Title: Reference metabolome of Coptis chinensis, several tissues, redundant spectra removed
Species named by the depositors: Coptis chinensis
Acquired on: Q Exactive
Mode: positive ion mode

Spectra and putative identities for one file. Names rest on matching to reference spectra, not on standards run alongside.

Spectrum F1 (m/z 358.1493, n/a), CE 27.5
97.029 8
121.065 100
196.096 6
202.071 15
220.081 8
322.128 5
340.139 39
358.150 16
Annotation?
C16H24NO8+; most likely C16H23NO8 as [M+H]+. No structure assigned.
Fragment ions: 97.029 C5H5O2+; 121.065 C8H9O+; 196.096 C10H14NO3+; 202.071 C8H12NO5+; 220.081 C8H14NO6+; 322.128 C16H20NO6+ loss of 2 H2O; 340.139 C16H22NO7+ loss of H2O; 358.150 precursor

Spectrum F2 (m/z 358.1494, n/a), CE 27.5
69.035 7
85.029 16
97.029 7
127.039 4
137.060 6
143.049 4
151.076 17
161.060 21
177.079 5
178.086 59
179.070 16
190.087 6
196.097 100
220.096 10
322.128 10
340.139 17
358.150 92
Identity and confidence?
The ion is C16H24NO8+.
Fragment ions: 69.035 C4H5O+; 85.029 C4H5O2+; 97.029 C5H5O2+; 127.039 C6H7O3+; 137.060 C8H9O2+; 143.049 C10H7O+; 151.076 C9H11O2+; 161.060 C10H9O2+; 178.086 C10H12NO2+; 179.070 C10H11O3+; 190.087 C11H12NO2+; 196.097 C10H14NO3+; 220.096 C12H14NO3+; 322.128 C16H20NO6+ loss of 2 H2O; 340.139 C16H22NO7+ loss of H2O; 358.150 precursor

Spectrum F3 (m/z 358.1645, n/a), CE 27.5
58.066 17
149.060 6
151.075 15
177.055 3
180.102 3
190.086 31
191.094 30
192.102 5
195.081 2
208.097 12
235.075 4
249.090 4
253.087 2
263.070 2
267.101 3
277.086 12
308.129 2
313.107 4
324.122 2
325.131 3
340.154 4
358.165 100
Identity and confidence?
The ion is C20H24NO5+.
Fragment ions: 58.066 C3H8N+; 149.060 C9H9O2+; 151.075 C9H11O2+; 177.055 C10H9O3+; 180.102 C10H14NO2+; 190.086 C11H12NO2+; 191.094 C11H13NO2+•; 192.102 C11H14NO2+; 195.081 C14H11O+; 208.097 C11H14NO3+; 249.090 C17H13O2+; 253.087 C16H13O3+; 263.070 C17H11O3+ loss of C3H13NO2; 267.101 C17H15O3+ loss of C3H9NO2; 277.086 C18H13O3+ loss of C2H11NO2; 308.129 C19H18NO3+ loss of CH6O2; 313.107 C18H17O5+ loss of C2H7N; 340.154 C20H22NO4+ loss of H2O; 358.165 precursor

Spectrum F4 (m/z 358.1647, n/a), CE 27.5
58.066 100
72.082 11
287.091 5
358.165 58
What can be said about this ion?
The ion is C20H24NO5+.
Fragment ions: 58.066 C3H8N+; 72.082 C4H10N+; 287.091 C16H15O5+ loss of C4H9N; 358.165 precursor

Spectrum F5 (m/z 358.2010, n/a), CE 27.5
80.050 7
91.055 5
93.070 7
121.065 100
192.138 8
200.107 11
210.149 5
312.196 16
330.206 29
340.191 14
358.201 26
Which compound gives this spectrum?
The ion is C21H28NO4+.
Fragment ions: 80.050 C5H6N+; 91.055 C7H7+; 93.070 C7H9+; 121.065 C8H9O+; 192.138 C12H18NO+; 200.107 C13H14NO+; 210.149 C12H20NO2+; 312.196 C20H26NO2+ loss of CH2O2; 330.206 C20H28NO3+ loss of CO; 340.191 C21H26NO3+ loss of H2O; 358.201 precursor

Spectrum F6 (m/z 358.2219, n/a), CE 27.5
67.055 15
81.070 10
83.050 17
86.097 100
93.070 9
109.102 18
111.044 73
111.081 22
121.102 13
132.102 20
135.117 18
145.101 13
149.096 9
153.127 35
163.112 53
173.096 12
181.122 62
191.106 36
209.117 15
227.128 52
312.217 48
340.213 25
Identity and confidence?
C18H32NO6+; most likely C18H31NO6 as [M+H]+. No structure assigned.
Fragment ions: 67.055 C5H7+; 81.070 C6H9+; 83.050 C5H7O+; 86.097 C5H12N+; 93.070 C7H9+; 109.102 C8H13+; 111.044 C6H7O2+; 111.081 C7H11O+; 121.102 C9H13+; 132.102 C6H14NO2+; 135.117 C10H15+; 145.101 C11H13+; 149.096 C10H13O+; 153.127 C10H17O+; 163.112 C11H15O+; 173.096 C12H13O+; 181.122 C11H17O2+; 191.106 C12H15O2+; 209.117 C12H17O3+; 227.128 C12H19O4+; 312.217 C17H30NO4+ loss of CH2O2; 340.213 C18H30NO5+ loss of H2O

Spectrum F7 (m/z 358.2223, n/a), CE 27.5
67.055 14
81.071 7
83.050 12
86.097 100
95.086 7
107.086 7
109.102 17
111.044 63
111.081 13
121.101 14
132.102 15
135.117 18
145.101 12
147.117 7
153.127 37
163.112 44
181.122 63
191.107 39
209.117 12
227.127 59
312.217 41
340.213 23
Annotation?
C18H32NO6+; most likely C18H31NO6 as [M+H]+. No structure assigned.
Fragment ions: 67.055 C5H7+; 81.071 C6H9+; 83.050 C5H7O+; 86.097 C5H12N+; 95.086 C7H11+; 107.086 C8H11+; 109.102 C8H13+; 111.044 C6H7O2+; 111.081 C7H11O+; 121.101 C9H13+; 132.102 C6H14NO2+; 135.117 C10H15+; 145.101 C11H13+; 147.117 C11H15+; 153.127 C10H17O+; 163.112 C11H15O+; 181.122 C11H17O2+; 191.107 C12H15O2+; 209.117 C12H17O3+; 227.127 C12H19O4+; 312.217 C17H30NO4+ loss of CH2O2; 340.213 C18H30NO5+ loss of H2O

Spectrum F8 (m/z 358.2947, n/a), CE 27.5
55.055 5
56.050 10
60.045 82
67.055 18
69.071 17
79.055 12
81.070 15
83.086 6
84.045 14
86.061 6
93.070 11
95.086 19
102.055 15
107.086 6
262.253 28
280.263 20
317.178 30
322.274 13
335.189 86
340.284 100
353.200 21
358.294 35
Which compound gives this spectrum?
The ion is C20H40NO4+.
Fragment ions: 55.055 C4H7+; 56.050 C3H6N+; 60.045 C2H6NO+; 67.055 C5H7+; 69.071 C5H9+; 79.055 C6H7+; 81.070 C6H9+; 83.086 C6H11+; 84.045 C4H6NO+; 86.061 C4H8NO+; 93.070 C7H9+; 95.086 C7H11+; 102.055 C4H8NO2+; 107.086 C8H11+; 262.253 C18H32N+ loss of C2H8O4; 280.263 C18H34NO+ loss of C2H6O3; 322.274 C20H36NO2+ loss of 2 H2O; 340.284 C20H38NO3+ loss of H2O; 358.294 precursor

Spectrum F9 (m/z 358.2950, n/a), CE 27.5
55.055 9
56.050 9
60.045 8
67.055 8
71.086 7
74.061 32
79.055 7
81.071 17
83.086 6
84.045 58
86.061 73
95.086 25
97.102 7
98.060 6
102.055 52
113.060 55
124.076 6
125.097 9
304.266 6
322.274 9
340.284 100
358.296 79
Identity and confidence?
The ion is C20H40NO4+.
Fragment ions: 55.055 C4H7+; 56.050 C3H6N+; 60.045 C2H6NO+; 67.055 C5H7+; 71.086 C5H11+; 74.061 C3H8NO+; 79.055 C6H7+; 81.071 C6H9+; 83.086 C6H11+; 84.045 C4H6NO+; 86.061 C4H8NO+; 95.086 C7H11+; 97.102 C7H13+; 98.060 C5H8NO+; 102.055 C4H8NO2+; 113.060 C6H9O2+; 124.076 C7H10NO+; 125.097 C8H13O+; 322.274 C20H36NO2+ loss of 2 H2O; 340.284 C20H38NO3+ loss of H2O; 358.296 precursor

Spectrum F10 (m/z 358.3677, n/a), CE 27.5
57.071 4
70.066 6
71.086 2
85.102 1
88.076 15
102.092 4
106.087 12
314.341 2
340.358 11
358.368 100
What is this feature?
The ion is C22H48NO2+.
Fragment ions: 57.071 C4H9+; 71.086 C5H11+; 85.102 C6H13+; 314.341 C20H44NO+ loss of C2H4O; 340.358 C22H46NO+ loss of H2O; 358.368 precursor

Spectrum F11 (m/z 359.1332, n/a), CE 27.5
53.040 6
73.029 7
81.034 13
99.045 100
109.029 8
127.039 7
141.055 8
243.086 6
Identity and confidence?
Tentative composition C16H23O9+.
Fragment ions: 53.040 C4H5+; 73.029 C3H5O2+; 81.034 C5H5O+; 99.045 C5H7O2+; 109.029 C6H5O2+; 127.039 C6H7O3+; 141.055 C7H9O3+; 243.086 C11H15O6+

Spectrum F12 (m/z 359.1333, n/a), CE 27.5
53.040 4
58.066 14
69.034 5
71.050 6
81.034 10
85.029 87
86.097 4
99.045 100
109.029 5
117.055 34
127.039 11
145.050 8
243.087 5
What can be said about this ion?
Tentative composition C16H23O9+.
Fragment ions: 53.040 C4H5+; 69.034 C4H5O+; 71.050 C4H7O+; 81.034 C5H5O+; 85.029 C4H5O2+; 99.045 C5H7O2+; 109.029 C6H5O2+; 117.055 C5H9O3+; 127.039 C6H7O3+; 145.050 C6H9O4+; 243.087 C11H15O6+

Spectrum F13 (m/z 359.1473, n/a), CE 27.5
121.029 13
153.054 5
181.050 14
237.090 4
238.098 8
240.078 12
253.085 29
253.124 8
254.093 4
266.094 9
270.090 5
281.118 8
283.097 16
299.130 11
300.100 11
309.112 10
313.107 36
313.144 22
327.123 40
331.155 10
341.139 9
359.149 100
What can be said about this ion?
C20H23O6+; most likely C20H22O6 as [M+H]+. No structure assigned.
Fragment ions: 121.029 C7H5O2+; 153.054 C8H9O3+; 181.050 C9H9O4+; 237.090 C16H13O2+; 238.098 C16H14O2+•; 240.078 C15H12O3+•; 253.085 C16H13O3+; 254.093 C16H14O3+•; 266.094 C17H14O3+•; 281.118 C18H17O3+ loss of C2H6O3; 283.097 C17H15O4+ loss of C3H8O2; 300.100 C17H16O5+•; 309.112 C19H17O4+ loss of CH6O2; 313.107 C18H17O5+ loss of C2H6O; 313.144 C19H21O4+ loss of CH2O2; 327.123 C19H19O5+ loss of CH4O; 331.155 C19H23O5+ loss of CO; 341.139 C20H21O5+ loss of H2O; 359.149 precursor
Ranked candidates for C20H22O6 [M+H]+: COc1cc(-c2cc3cc(CCCO)cc(OC)c3o2)cc(OC)c1O 0.49; other 0.51

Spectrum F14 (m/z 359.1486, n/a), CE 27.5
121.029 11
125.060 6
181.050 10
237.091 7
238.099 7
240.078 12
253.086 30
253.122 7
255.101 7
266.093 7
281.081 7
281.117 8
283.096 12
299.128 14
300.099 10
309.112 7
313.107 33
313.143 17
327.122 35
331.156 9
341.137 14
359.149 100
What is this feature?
C20H23O6+; most likely C20H22O6 as [M+H]+. No structure assigned.
Fragment ions: 121.029 C7H5O2+; 125.060 C7H9O2+; 181.050 C9H9O4+; 237.091 C16H13O2+; 238.099 C16H14O2+•; 240.078 C15H12O3+•; 253.086 C16H13O3+; 253.122 C17H17O2+; 255.101 C16H15O3+; 266.093 C17H14O3+•; 281.081 C17H13O4+ loss of C3H10O2; 281.117 C18H17O3+ loss of C2H6O3; 283.096 C17H15O4+ loss of C3H8O2; 299.128 C18H19O4+ loss of C2H4O2; 300.099 C17H16O5+•; 309.112 C19H17O4+ loss of CH6O2; 313.107 C18H17O5+ loss of C2H6O; 313.143 C19H21O4+ loss of CH2O2; 327.122 C19H19O5+ loss of CH4O; 341.137 C20H21O5+ loss of H2O; 359.149 precursor
Ranked candidates for C20H22O6 [M+H]+: COc1cc(-c2cc3cc(CCCO)cc(OC)c3o2)cc(OC)c1O 0.49; other 0.51

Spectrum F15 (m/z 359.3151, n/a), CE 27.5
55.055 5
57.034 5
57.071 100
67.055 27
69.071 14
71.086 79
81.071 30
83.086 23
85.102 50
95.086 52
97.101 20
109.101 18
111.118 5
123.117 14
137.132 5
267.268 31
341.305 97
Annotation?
MG 18:0, C21H42O4, [M+H]+ (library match). The spectrum gives chain length, not branching or attachment site.
Fragment ions: 55.055 C4H7+; 57.034 C3H5O+; 57.071 C4H9+; 67.055 C5H7+; 69.071 C5H9+; 71.086 C5H11+; 81.071 C6H9+; 83.086 C6H11+; 85.102 C6H13+; 95.086 C7H11+; 97.101 C7H13+; 109.101 C8H13+; 111.118 C8H15+; 123.117 C9H15+; 137.132 C10H17+; 267.268 C18H35O+ loss of C3H8O3; 341.305 C21H41O3+ loss of H2O

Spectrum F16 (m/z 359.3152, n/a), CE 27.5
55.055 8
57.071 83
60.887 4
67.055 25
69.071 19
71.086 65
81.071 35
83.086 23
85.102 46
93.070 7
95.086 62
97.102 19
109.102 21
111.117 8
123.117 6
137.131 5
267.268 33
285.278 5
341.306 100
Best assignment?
[M+H]+ of MG 18:0, C21H42O4; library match, given at the level the spectrum supports.
Fragment ions: 55.055 C4H7+; 57.071 C4H9+; 67.055 C5H7+; 69.071 C5H9+; 71.086 C5H11+; 81.071 C6H9+; 83.086 C6H11+; 85.102 C6H13+; 95.086 C7H11+; 97.102 C7H13+; 109.102 C8H13+; 111.117 C8H15+; 123.117 C9H15+; 267.268 C18H35O+ loss of C3H8O3; 341.306 C21H41O3+ loss of H2O

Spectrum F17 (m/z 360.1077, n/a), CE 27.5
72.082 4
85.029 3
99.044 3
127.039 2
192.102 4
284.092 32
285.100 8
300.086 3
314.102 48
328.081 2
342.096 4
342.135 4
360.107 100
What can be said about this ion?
C18H18NO7+; most likely C18H17NO7 as [M+H]+. No structure assigned.
Fragment ions: 72.082 C4H10N+; 85.029 C4H5O2+; 99.044 C5H7O2+; 127.039 C6H7O3+; 192.102 C11H14NO2+; 284.092 C16H14NO4+ loss of C2H4O3; 285.100 C16H15NO4+•; 314.102 C17H16NO5+ loss of CH2O2; 328.081 C17H14NO6+ loss of CH4O; 360.107 precursor

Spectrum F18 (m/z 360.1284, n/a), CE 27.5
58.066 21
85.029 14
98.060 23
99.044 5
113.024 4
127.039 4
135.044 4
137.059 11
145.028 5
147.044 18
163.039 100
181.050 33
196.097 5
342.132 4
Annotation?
The ion is C15H22NO9+.
Fragment ions: 85.029 C4H5O2+; 99.044 C5H7O2+; 113.024 C5H5O3+; 127.039 C6H7O3+; 135.044 C8H7O2+; 137.059 C8H9O2+; 145.028 C9H5O2+; 147.044 C9H7O2+; 163.039 C9H7O3+; 181.050 C9H9O4+; 196.097 C10H14NO3+

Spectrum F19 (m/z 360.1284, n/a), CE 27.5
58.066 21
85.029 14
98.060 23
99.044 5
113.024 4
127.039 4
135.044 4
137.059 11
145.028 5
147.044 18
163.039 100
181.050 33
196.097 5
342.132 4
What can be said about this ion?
The ion is C15H22NO9+.
Fragment ions: 85.029 C4H5O2+; 99.044 C5H7O2+; 113.024 C5H5O3+; 127.039 C6H7O3+; 135.044 C8H7O2+; 137.059 C8H9O2+; 145.028 C9H5O2+; 147.044 C9H7O2+; 163.039 C9H7O3+; 181.050 C9H9O4+; 196.097 C10H14NO3+

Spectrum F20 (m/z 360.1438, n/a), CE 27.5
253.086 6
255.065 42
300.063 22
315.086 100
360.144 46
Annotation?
Tentative composition C19H22NO6+.
Fragment ions: 253.086 C16H13O3+; 255.065 C15H11O4+; 300.063 C16H12O6+•; 315.086 C17H15O6+ loss of C2H7N; 360.144 precursor

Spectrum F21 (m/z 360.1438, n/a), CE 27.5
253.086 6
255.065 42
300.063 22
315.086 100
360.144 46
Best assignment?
Tentative composition C19H22NO6+.
Fragment ions: 253.086 C16H13O3+; 255.065 C15H11O4+; 300.063 C16H12O6+•; 315.086 C17H15O6+ loss of C2H7N; 360.144 precursor

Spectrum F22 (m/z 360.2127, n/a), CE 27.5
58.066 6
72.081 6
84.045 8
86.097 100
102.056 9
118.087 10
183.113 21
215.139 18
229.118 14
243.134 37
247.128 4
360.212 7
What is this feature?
C16H30N3O6+; most likely C16H29N3O6 as [M+H]+. No structure assigned.
Fragment ions: 58.066 C3H8N+; 72.081 C4H10N+; 84.045 C4H6NO+; 86.097 C5H12N+; 102.056 C4H8NO2+; 118.087 C5H12NO2+; 183.113 C9H15N2O2+; 215.139 C10H19N2O3+; 229.118 C10H17N2O4+; 243.134 C11H19N2O4+; 247.128 C10H19N2O5+; 360.212 precursor
Ranked candidates for C16H29N3O6 [M+H]+: Ile-Glu-Val, CCC(C)C(N)C(=O)NC(CCC(=O)O)C(=O)NC(C(=O)O)C(C)C 0.43; Leu-Glu-Val, CC(C)CC(N)C(=O)NC(CCC(=O)O)C(=O)NC(C(=O)O)C(C)C 0.09; other 0.48

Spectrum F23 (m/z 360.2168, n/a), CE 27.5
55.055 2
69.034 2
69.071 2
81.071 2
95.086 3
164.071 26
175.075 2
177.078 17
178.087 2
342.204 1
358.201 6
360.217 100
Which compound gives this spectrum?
The ion is C21H30NO4+.
Fragment ions: 55.055 C4H7+; 69.034 C4H5O+; 69.071 C5H9+; 81.071 C6H9+; 95.086 C7H11+; 164.071 C9H10NO2+; 175.075 C11H11O2+; 177.078 C10H11NO2+•; 178.087 C10H12NO2+; 360.217 precursor

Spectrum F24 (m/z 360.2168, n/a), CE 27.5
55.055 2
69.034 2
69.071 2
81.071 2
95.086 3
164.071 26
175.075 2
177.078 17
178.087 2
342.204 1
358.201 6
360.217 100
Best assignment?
The ion is C21H30NO4+.
Fragment ions: 55.055 C4H7+; 69.034 C4H5O+; 69.071 C5H9+; 81.071 C6H9+; 95.086 C7H11+; 164.071 C9H10NO2+; 175.075 C11H11O2+; 177.078 C10H11NO2+•; 178.087 C10H12NO2+; 360.217 precursor

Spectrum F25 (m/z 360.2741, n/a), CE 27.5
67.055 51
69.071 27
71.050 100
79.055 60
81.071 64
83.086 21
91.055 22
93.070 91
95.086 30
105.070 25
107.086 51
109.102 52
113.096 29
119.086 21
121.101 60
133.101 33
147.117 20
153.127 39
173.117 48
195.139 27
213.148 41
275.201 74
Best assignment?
C19H38NO5+; most likely C19H34O5 as [M+NH4]+. No structure assigned. Class: Fatty Acyls.
Fragment ions: 67.055 C5H7+; 69.071 C5H9+; 71.050 C4H7O+; 79.055 C6H7+; 81.071 C6H9+; 83.086 C6H11+; 91.055 C7H7+; 93.070 C7H9+; 95.086 C7H11+; 105.070 C8H9+; 107.086 C8H11+; 109.102 C8H13+; 113.096 C7H13O+; 119.086 C9H11+; 121.101 C9H13+; 133.101 C10H13+; 147.117 C11H15+; 153.127 C10H17O+; 173.117 C9H17O3+; 195.139 C12H19O2+; 213.148 C12H21O3+; 275.201 C18H27O2+ loss of CH11NO3
